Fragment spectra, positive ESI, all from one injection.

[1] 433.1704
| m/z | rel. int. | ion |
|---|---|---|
| 71.013 | 6 | C3H3O2+ |
| 73.029 | 8 | C3H5O2+ |
| 81.070 | 7 | C6H9+ |
| 85.028 | 20 | C4H5O2+ |
| 95.086 | 6 | C7H11+ |
| 97.028 | 5 | C5H5O2+ |
| 109.101 | 43 | C8H13+ |
| 113.023 | 10 | C5H5O3+ |
| 131.034 | 5 | C5H7O4+ |
| 137.096 | 100 | C9H13O+ |
| 141.018 | 6 | C6H5O4+ |
| 155.107 | 4 | C9H15O2+ |
| 165.091 | 72 | C10H13O2+ |
| 239.128 | 7 | C13H19O4+ |
| 257.138 | 14 | C13H21O5+ |
| 433.171 | 4 | C19H29O11+ (precursor) |
Annotation?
Best ion formula, uncertain: C19H29O11+. RT = 582 s

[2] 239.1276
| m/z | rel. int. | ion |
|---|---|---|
| 81.070 | 22 | C6H9+ |
| 95.085 | 10 | C7H11+ |
| 109.101 | 96 | C8H13+ |
| 119.086 | 5 | C9H11+ |
| 137.096 | 85 | C9H13O+ |
| 165.091 | 31 | C10H13O2+ (C3H6O2 lost) |
| 239.128 | 100 | C13H19O4+ (precursor) |
Annotation?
Composition C13H19O4+; not identified further. RT = 599 s

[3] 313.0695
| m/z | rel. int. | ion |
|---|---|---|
| 160.052 | 16 | C10H8O2+• |
| 177.070 | 5 | C14H9+ |
| 181.065 | 12 | C13H9O+ |
| 185.071 | 11 |  |
| 195.080 | 6 | C14H11O+ |
| 205.065 | 37 | C15H9O+ |
| 221.060 | 15 | C15H9O2+ (C2H4O4 lost) |
| 223.075 | 90 | C15H11O2+ (C2H2O4 lost) |
| 233.060 | 31 | C16H9O2+ (CH4O4 lost) |
| 234.068 | 4 |  |
| 249.054 | 27 | C16H9O3+ (CH2O2 + H2O lost) |
| 251.070 | 100 | C16H11O3+ (CH2O3 lost) |
| 267.064 | 5 | C16H11O4+ (CH2O2 lost) |
| 269.080 | 40 | C16H13O4+ (CO2 lost) |
| 277.049 | 24 | C17H9O4+ (2 H2O lost) |
| 295.059 | 54 | C17H11O5+ (H2O lost) |
| 313.073 | 8 | C17H13O6+ (precursor) |
What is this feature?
[M+H]+, C17H12O6, O=C(O)c1cc(-c2ccc(O)c(O)c2)c2cc(O)c(O)cc2c1, 4-(3,4-dihydroxyphenyl)-6,7-dihydroxynaphthalene-2-carboxylic acid [level 2] Regioisomers cannot be ruled out by MS2. RT = 576 s

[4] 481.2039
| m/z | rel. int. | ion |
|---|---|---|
| 233.151 | 9 | C13H22NaO2+ |
| 271.042 | 4 | C9H12NaO8+ |
| 377.193 | 2 | C19H30NaO6+ |
| 395.204 | 11 | C19H32NaO7+ (C3H2O3 lost) |
| 419.203 | 2 | C21H32NaO7+ (CH2O3 lost) |
| 437.214 | 33 | C21H34NaO8+ (CO2 lost) |
| 481.204 | 100 | C22H34NaO10+ (precursor) |
Best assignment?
Likely formula C22H34O10 ([M+Na]+, ion C22H34NaO10+). RT = 589 s.
Candidates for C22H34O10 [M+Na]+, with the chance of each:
CC1=CC(=O)CC(C)(C)C1CCC(C)OC1OC(COC(=O)CC(=O)O)C(O)C(O)C1O 0.35
other 0.65

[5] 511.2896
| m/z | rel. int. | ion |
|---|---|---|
| 79.054 | 30 | C6H7+ |
| 81.034 | 36 | C5H5O+ |
| 81.070 | 57 | C6H9+ |
| 85.028 | 32 | C4H5O2+ |
| 91.054 | 40 | C7H7+ |
| 93.070 | 43 | C7H9+ |
| 95.085 | 37 | C7H11+ |
| 97.065 | 29 | C6H9O+ |
| 105.070 | 69 | C8H9+ |
| 107.086 | 30 | C8H11+ |
| 119.086 | 46 | C9H11+ |
| 133.101 | 55 | C10H13+ |
| 145.101 | 30 | C11H13+ |
| 147.117 | 34 | C11H15+ |
| 159.117 | 31 | C12H15+ |
| 275.200 | 100 | C18H27O2+ |
| 349.238 | 63 | C21H33O4+ |
| 511.288 | 46 | C27H43O9+ (precursor) |
Identity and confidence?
Composition C27H43O9+; not identified further. RT = 599 s

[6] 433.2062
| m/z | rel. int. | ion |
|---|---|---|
| 71.013 | 21 | C3H3O2+ |
| 73.029 | 28 | C3H5O2+ |
| 81.070 | 90 | C6H9+ |
| 85.029 | 66 | C4H5O2+ |
| 93.070 | 41 | C7H9+ |
| 95.086 | 66 | C7H11+ |
| 105.070 | 42 | C8H9+ |
| 107.086 | 48 | C8H11+ |
| 109.101 | 100 | C8H13+ |
| 113.023 | 28 | C5H5O3+ |
| 125.096 | 23 | C8H13O+ |
| 131.034 | 23 | C5H7O4+ |
| 137.096 | 45 | C9H13O+ |
| 137.132 | 34 | C10H17+ |
| 147.117 | 64 | C11H15+ |
| 165.091 | 39 | C10H13O2+ |
| 165.127 | 91 | C11H17O+ |
| 433.207 | 21 | C20H33O10+ (precursor) |
Which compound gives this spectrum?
Composition C20H33O10+; not identified further. RT = 592 s

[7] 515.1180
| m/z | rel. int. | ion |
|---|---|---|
| 205.065 | 4 | C15H9O+ |
| 221.060 | 16 | C15H9O2+ |
| 223.075 | 11 | C15H11O2+ |
| 233.060 | 6 | C16H9O2+ |
| 249.054 | 23 | C16H9O3+ |
| 251.070 | 17 | C16H11O3+ |
| 267.065 | 26 | C16H11O4+ |
| 269.080 | 9 | C16H13O4+ |
| 277.049 | 9 | C17H9O4+ |
| 295.059 | 53 | C17H11O5+ |
| 313.070 | 10 | C17H13O6+ |
| 341.066 | 100 | C18H13O7+ |
What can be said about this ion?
Composition C25H23O12+; not identified further. RT = 576 s

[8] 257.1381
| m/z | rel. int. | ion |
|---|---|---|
| 81.070 | 20 | C6H9+ |
| 93.070 | 5 | C7H9+ |
| 95.085 | 15 | C7H11+ |
| 109.101 | 87 | C8H13+ |
| 119.086 | 5 | C9H11+ |
| 137.096 | 100 | C9H13O+ |
| 155.107 | 8 | C9H15O2+ |
| 165.091 | 52 | C10H13O2+ (C3H8O3 lost) |
| 183.101 | 4 | C10H15O3+ (C3H6O2 lost) |
| 239.128 | 7 | C13H19O4+ (H2O lost) |
| 257.138 | 36 | C13H21O5+ (precursor) |
Annotation?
Composition C13H21O5+; not identified further. RT = 583 s

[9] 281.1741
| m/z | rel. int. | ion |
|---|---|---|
| 79.054 | 100 | C6H7+ |
| 81.070 | 66 | C6H9+ |
| 83.049 | 34 | C5H7O+ |
| 91.054 | 67 | C7H7+ |
| 93.070 | 86 | C7H9+ |
| 95.049 | 35 | C6H7O+ |
| 95.085 | 48 | C7H11+ |
| 105.070 | 59 | C8H9+ |
| 107.085 | 24 | C8H11+ |
| 119.085 | 39 | C9H11+ |
| 129.070 | 26 | C10H9+ |
| 133.101 | 18 | C10H13+ |
| 145.101 | 17 | C11H13+ |
| 147.117 | 59 | C11H15+ |
| 161.133 | 19 | C12H17+ |
| 171.117 | 43 | C13H15+ |
| 207.138 | 16 | C13H19O2+ (C3H6O2 lost) |
| 281.174 | 50 | C16H25O4+ (precursor) |
Identity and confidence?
Composition C16H25O4+; not identified further. RT = 601 s

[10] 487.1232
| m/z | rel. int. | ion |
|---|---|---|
| 221.060 | 18 | C15H9O2+ |
| 249.054 | 21 | C16H9O3+ |
| 277.049 | 8 | C17H9O4+ |
| 285.075 | 5 | C16H13O5+ |
| 295.059 | 100 | C17H11O5+ |
Best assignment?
Composition C24H23O11+; not identified further. RT = 577 s

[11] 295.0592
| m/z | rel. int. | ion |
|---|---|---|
| 73.029 | 3 |  |
| 81.070 | 2 |  |
| 133.101 | 3 |  |
| 165.070 | 3 | C13H9+ |
| 193.065 | 2 | C14H9O+ |
| 221.060 | 45 | C15H9O2+ (C2H2O3 lost) |
| 239.070 | 3 | C15H11O3+ (C2O2 lost) |
| 249.054 | 51 | C16H9O3+ (CH2O2 lost) |
| 267.065 | 4 | C16H11O4+ (CO lost) |
| 277.049 | 21 | C17H9O4+ (H2O lost) |
| 285.075 | 6 |  |
| 295.059 | 100 | C17H11O5+ (precursor) |
What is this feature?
Composition C17H11O5+; not identified further. RT = 585 s.
Candidates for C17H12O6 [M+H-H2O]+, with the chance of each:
O=C(O)C=Cc1cc(O)c2c(c1)C=Cc1cc(O)c(O)cc1O2 0.06
O=C(O)c1cc(-c2ccc(O)c(O)c2)c2cc(O)c(O)cc2c1 0.05
other 0.89

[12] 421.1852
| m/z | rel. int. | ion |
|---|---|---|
| 79.054 | 5 | C6H7+ |
| 81.070 | 6 | C6H9+ |
| 97.028 | 6 | C5H5O2+ |
| 105.070 | 6 | C8H9+ |
| 107.049 | 5 | C7H7O+ |
| 107.085 | 22 | C8H11+ |
| 109.028 | 6 | C6H5O2+ |
| 109.101 | 7 | C8H13+ |
| 121.101 | 15 | C9H13+ |
| 127.039 | 19 | C6H7O3+ |
| 133.101 | 100 | C10H13+ |
| 135.080 | 8 | C9H11O+ |
| 137.096 | 62 | C9H13O+ |
| 149.096 | 5 | C10H13O+ |
| 149.133 | 11 | C11H17+ |
| 173.132 | 8 | C13H17+ |
| 191.143 | 49 | C13H19O+ |
| 213.039 | 5 | C9H9O6+ |
Best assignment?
Composition C22H29O8+; not identified further. RT = 586 s

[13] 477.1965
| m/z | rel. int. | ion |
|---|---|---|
| 73.029 | 20 | C3H5O2+ |
| 81.070 | 32 | C6H9+ |
| 85.028 | 49 | C4H5O2+ |
| 93.070 | 44 | C7H9+ |
| 105.070 | 31 | C8H9+ |
| 107.085 | 56 | C8H11+ |
| 113.023 | 20 | C5H5O3+ |
| 121.065 | 20 | C8H9O+ |
| 121.101 | 52 | C9H13+ |
| 145.101 | 39 | C11H13+ |
| 149.096 | 27 | C10H13O+ |
| 163.112 | 100 | C11H15O+ |
| 167.107 | 45 | C10H15O2+ |
| 169.086 | 72 | C9H13O3+ |
| 181.122 | 23 | C11H17O2+ |
| 191.107 | 60 | C12H15O2+ |
| 209.117 | 25 | C12H17O3+ |
| 227.128 | 47 | C12H19O4+ |
What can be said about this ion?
Likely formula C21H32O12 ([M+H]+, ion C21H33O12+). RT = 579 s

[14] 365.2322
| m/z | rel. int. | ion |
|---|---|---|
| 79.054 | 25 | C6H7+ |
| 81.070 | 32 | C6H9+ |
| 91.054 | 27 | C7H7+ |
| 93.070 | 26 | C7H9+ |
| 95.085 | 16 | C7H11+ |
| 97.028 | 14 | C5H5O2+ |
| 97.101 | 16 | C7H13+ |
| 105.070 | 22 | C8H9+ |
| 107.086 | 23 | C8H11+ |
| 109.101 | 20 | C8H13+ |
| 119.086 | 17 | C9H11+ |
| 125.096 | 12 | C8H13O+ |
| 131.085 | 12 | C10H11+ |
| 133.101 | 27 | C10H13+ |
| 223.133 | 28 | C13H19O3+ |
| 273.185 | 29 | C18H25O2+ (C3H8O3 lost) |
| 291.195 | 100 | C18H27O3+ (C3H6O2 lost) |
| 365.232 | 47 | C21H33O5+ (precursor) |
Best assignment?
Composition C21H33O5+; not identified further. RT = 584 s

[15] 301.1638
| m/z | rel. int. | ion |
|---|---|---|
| 79.054 | 17 | C6H7+ |
| 81.070 | 49 | C6H9+ |
| 93.070 | 58 | C7H9+ |
| 95.085 | 16 | C7H11+ |
| 97.065 | 15 | C6H9O+ |
| 105.070 | 24 | C8H9+ |
| 107.085 | 47 | C8H11+ |
| 109.065 | 19 | C7H9O+ |
| 121.101 | 50 | C9H13+ |
| 145.101 | 28 | C11H13+ |
| 149.096 | 19 | C10H13O+ |
| 163.112 | 71 | C11H15O+ |
| 167.107 | 36 | C10H15O2+ |
| 169.086 | 100 | C9H13O3+ |
| 181.122 | 15 | C11H17O2+ |
| 191.106 | 37 | C12H15O2+ |
| 209.117 | 26 | C12H17O3+ (C3H8O3 lost) |
| 301.164 | 74 | C15H25O6+ (precursor) |
Identity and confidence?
Best ion formula, uncertain: C15H25O6+. RT = 601 s

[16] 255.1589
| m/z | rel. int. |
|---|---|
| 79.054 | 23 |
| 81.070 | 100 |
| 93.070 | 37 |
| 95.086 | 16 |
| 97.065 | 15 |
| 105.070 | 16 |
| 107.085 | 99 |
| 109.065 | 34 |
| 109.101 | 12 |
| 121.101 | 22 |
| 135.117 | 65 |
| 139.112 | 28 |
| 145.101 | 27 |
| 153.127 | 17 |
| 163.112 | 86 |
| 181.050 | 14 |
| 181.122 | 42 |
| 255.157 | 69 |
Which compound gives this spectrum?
No confident match or formula. RT = 596 s

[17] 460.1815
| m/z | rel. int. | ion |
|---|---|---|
| 81.034 | 21 | C5H5O+ |
| 85.028 | 71 | C4H5O2+ |
| 87.008 | 25 | C3H3O3+ |
| 97.028 | 29 | C5H5O2+ |
| 99.044 | 15 | C5H7O2+ |
| 105.018 | 31 | C3H5O4+ |
| 107.049 | 8 | C7H7O+ |
| 108.044 | 11 |  |
| 109.028 | 33 | C6H5O2+ |
| 126.055 | 6 |  |
| 127.039 | 57 | C6H7O3+ |
| 135.080 | 8 | C9H11O+ |
| 145.050 | 21 | C6H9O4+ |
| 154.062 | 28 | C8H10O3+• |
| 159.029 | 19 | C6H7O5+ |
| 163.075 | 36 | C10H11O2+ |
| 195.102 | 100 | C11H15O3+ |
| 231.050 | 9 | C9H11O7+ |
What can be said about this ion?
Likely formula C20H26O11 ([M+NH4]+, ion C20H30NO11+). RT = 601 s.
Candidates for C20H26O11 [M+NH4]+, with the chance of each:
C=CCc1cc(OC)c(OC2OC(COC(=O)CC(=O)O)C(O)C(O)C2O)c(OC)c1 (in silico) 0.11
other 0.89

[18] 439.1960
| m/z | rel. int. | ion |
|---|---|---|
| 81.070 | 4 | C6H9+ |
| 105.070 | 5 | C8H9+ |
| 107.085 | 15 | C8H11+ |
| 109.101 | 6 | C8H13+ |
| 121.101 | 10 | C9H13+ |
| 133.101 | 100 | C10H13+ |
| 135.080 | 5 | C9H11O+ |
| 137.096 | 50 | C9H13O+ |
| 149.096 | 5 | C10H13O+ |
| 149.133 | 9 | C11H17+ |
| 173.132 | 7 | C13H17+ |
| 191.143 | 36 | C13H19O+ |
Which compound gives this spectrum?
Composition C22H31O9+; not identified further. RT = 587 s

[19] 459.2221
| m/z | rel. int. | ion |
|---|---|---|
| 81.070 | 12 | C6H9+ |
| 83.049 | 8 | C5H7O+ |
| 95.085 | 23 | C7H11+ |
| 107.085 | 17 | C8H11+ |
| 109.065 | 7 | C7H9O+ |
| 109.101 | 91 | C8H13+ |
| 119.086 | 34 | C9H11+ |
| 121.101 | 14 | C9H13+ |
| 123.080 | 12 | C8H11O+ |
| 123.117 | 9 | C9H15+ |
| 133.101 | 22 | C10H13+ |
| 135.117 | 100 | C10H15+ |
| 137.096 | 17 | C9H13O+ |
| 151.112 | 11 | C10H15O+ |
| 151.148 | 14 | C11H19+ |
| 175.148 | 54 | C13H19+ |
| 193.159 | 65 | C13H21O+ |
| 211.169 | 100 | C13H23O2+ |
What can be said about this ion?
Composition C22H35O10+; not identified further. RT = 589 s

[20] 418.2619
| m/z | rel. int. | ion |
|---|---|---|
| 81.070 | 43 | C6H9+ |
| 83.086 | 17 | C6H11+ |
| 91.054 | 10 | C7H7+ |
| 93.070 | 12 | C7H9+ |
| 95.086 | 65 | C7H11+ |
| 105.070 | 20 | C8H9+ |
| 119.086 | 34 | C9H11+ |
| 121.101 | 14 | C9H13+ |
| 122.027 | 72 | C3H8NO2S+ |
| 133.101 | 22 | C10H13+ |
| 135.117 | 20 | C10H15+ |
| 137.132 | 24 | C10H17+ |
| 148.039 | 18 | C8H6NO2+ |
| 149.043 | 10 | C9H9S+ |
| 161.133 | 100 | C12H17+ |
| 179.143 | 84 | C12H19O+ |
| 197.153 | 12 | C12H21O2+ |
| 302.121 | 20 |  |
Annotation?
Likely formula C21H39NO5S ([M+H]+, ion C21H40NO5S+). RT = 582 s

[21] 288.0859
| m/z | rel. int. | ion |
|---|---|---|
| 140.049 | 9 | C10H6N+ |
| 168.044 | 8 | C11H6NO+ |
| 168.081 | 5 | C12H10N+ |
| 170.060 | 16 | C11H8NO+ |
| 198.055 | 10 | C12H8NO2+ (C3H6O3 lost) |
| 214.050 | 100 | C12H8NO3+ (C3H6O2 lost) |
| 224.071 | 6 | C14H10NO2+ (CH2O2 + H2O lost) |
| 270.076 | 10 | C15H12NO4+ (H2O lost) |
| 288.086 | 9 | C15H14NO5+ (precursor) |
What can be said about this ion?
Best ion formula, uncertain: C15H14NO5+. RT = 590 s

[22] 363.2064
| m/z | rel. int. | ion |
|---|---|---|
| 118.065 | 12 | C8H8N+ |
| 144.081 | 8 | C10H10N+ |
| 146.060 | 39 | C9H8NO+ |
| 176.143 | 100 | C12H18N+ |
| 188.071 | 33 | C11H10NO2+ |
| 363.210 | 21 | C23H27N2O2+ (precursor) |
Which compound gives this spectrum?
Best ion formula, uncertain: C23H27N2O2+. RT = 581 s

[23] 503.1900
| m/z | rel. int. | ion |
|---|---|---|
| 85.028 | 16 | C4H5O2+ |
| 97.028 | 6 | C5H5O2+ |
| 137.060 | 100 | C8H9O2+ |
| 161.060 | 12 | C10H9O2+ |
| 163.075 | 9 | C10H11O2+ |
| 175.075 | 44 | C11H11O2+ |
| 187.075 | 8 | C12H11O2+ |
| 199.075 | 16 | C13H11O2+ |
| 219.081 | 7 | C16H11O+ |
| 231.080 | 9 | C17H11O+ |
| 251.107 | 11 | C17H15O2+ |
| 259.075 | 6 | C18H11O2+ |
| 263.106 | 7 | C18H15O2+ |
| 279.101 | 9 | C18H15O3+ |
| 291.101 | 13 | C19H15O3+ |
| 292.109 | 5 |  |
| 311.127 | 17 | C19H19O4+ |
| 323.128 | 20 | C20H19O4+ |
What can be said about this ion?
Composition C26H31O10+; not identified further. RT = 580 s

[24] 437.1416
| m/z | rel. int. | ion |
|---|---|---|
| 178.993 | 3 |  |
| 189.089 | 3 | C10H14NaO2+ |
| 207.026 | 2 | C8H8NaO5+ |
| 225.038 | 2 | C8H10NaO6+ |
| 253.067 | 2 | C10H14NaO6+ |
| 351.142 | 15 | C16H24NaO7+ (C3H2O3 lost) |
| 393.152 | 45 | C18H26NaO8+ (CO2 lost) |
| 409.074 | 8 |  |
| 437.143 | 100 | C19H26NaO10+ (precursor) |
Identity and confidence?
Likely formula C19H26O10 ([M+Na]+, ion C19H26NaO10+). RT = 579 s

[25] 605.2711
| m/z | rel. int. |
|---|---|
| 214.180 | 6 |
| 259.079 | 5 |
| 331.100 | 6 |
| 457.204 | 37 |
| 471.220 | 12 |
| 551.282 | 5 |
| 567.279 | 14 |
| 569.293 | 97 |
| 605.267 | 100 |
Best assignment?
No confident match or formula. RT = 595 s

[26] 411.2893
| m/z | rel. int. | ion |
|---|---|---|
| 81.070 | 4 | C6H9+ |
| 97.065 | 5 | C6H9O+ |
| 105.070 | 5 | C8H9+ |
| 107.086 | 5 | C8H11+ |
| 125.096 | 5 | C8H13O+ |
| 131.086 | 4 | C10H11+ |
| 139.112 | 5 | C9H15O+ |
| 163.112 | 6 | C11H15O+ |
| 171.117 | 5 | C13H15+ |
| 187.148 | 6 | C14H19+ |
| 211.148 | 6 | C16H19+ |
| 227.144 | 5 | C16H19O+ |
| 229.159 | 25 | C16H21O+ |
| 267.174 | 5 | C19H23O+ |
| 295.205 | 4 | C21H27O+ |
| 313.216 | 16 | C21H29O2+ (C6H10O lost) |
| 393.278 | 8 | C27H37O2+ (H2O lost) |
| 411.289 | 100 | C27H39O3+ (precursor) |
What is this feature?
Composition C27H39O3+; not identified further. RT = 579 s

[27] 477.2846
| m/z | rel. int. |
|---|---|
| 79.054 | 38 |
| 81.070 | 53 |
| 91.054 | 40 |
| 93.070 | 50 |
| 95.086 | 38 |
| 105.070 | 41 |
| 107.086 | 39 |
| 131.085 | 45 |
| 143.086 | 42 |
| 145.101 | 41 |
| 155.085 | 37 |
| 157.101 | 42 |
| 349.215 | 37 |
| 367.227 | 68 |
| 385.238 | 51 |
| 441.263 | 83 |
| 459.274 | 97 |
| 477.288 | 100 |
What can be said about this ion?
No confident match or formula. RT = 591 s

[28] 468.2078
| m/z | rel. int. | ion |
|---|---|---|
| 81.070 | 5 | C6H9+ |
| 95.086 | 7 | C7H11+ |
| 109.101 | 43 | C8H13+ |
| 137.096 | 71 | C9H13O+ |
| 141.018 | 6 | C6H5O4+ |
| 155.107 | 18 | C9H15O2+ |
| 165.091 | 43 | C10H13O2+ |
| 183.101 | 9 | C10H15O3+ |
| 201.112 | 17 | C10H17O4+ |
| 239.128 | 63 | C13H19O4+ |
| 257.138 | 100 | C13H21O5+ |
| 259.096 | 8 |  |
| 447.346 | 4 |  |
Annotation?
Likely formula C19H30O12 ([M+NH4]+, ion C19H34NO12+). RT = 600 s

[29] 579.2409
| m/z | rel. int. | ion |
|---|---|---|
| 70.065 | 2 |  |
| 85.028 | 2 | C4H5O2+ |
| 105.070 | 2 | C8H9+ |
| 147.117 | 3 | C11H15+ |
| 159.117 | 2 | C12H15+ |
| 161.132 | 6 | C12H17+ |
| 192.076 | 2 |  |
| 243.048 | 2 | C8H12NaO7+ |
| 255.210 | 5 | C19H27+ |
| 331.188 | 8 | C18H28NaO4+ |
| 366.164 | 2 |  |
| 493.240 | 7 | C24H38NaO9+ (C3H2O3 lost) |
| 517.240 | 4 | C26H38NaO9+ (CH2O3 lost) |
| 535.251 | 31 | C26H40NaO10+ (CO2 lost) |
| 560.393 | 3 |  |
| 561.231 | 3 | C27H38NaO11+ (H2O lost) |
| 561.400 | 2 |  |
| 579.241 | 100 | C27H40NaO12+ (precursor) |
What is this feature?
Likely formula C27H40O12 ([M+Na]+, ion C27H40NaO12+). RT = 597 s

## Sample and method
Organism: Solanum lycopersicum
MS platform: Q Exactive
Material: Seedling
Time: 3 days post planting
Method: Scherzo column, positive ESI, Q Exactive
Extract: methanol-water (1:1)
Title: Tomato Endophyte Positive Mode
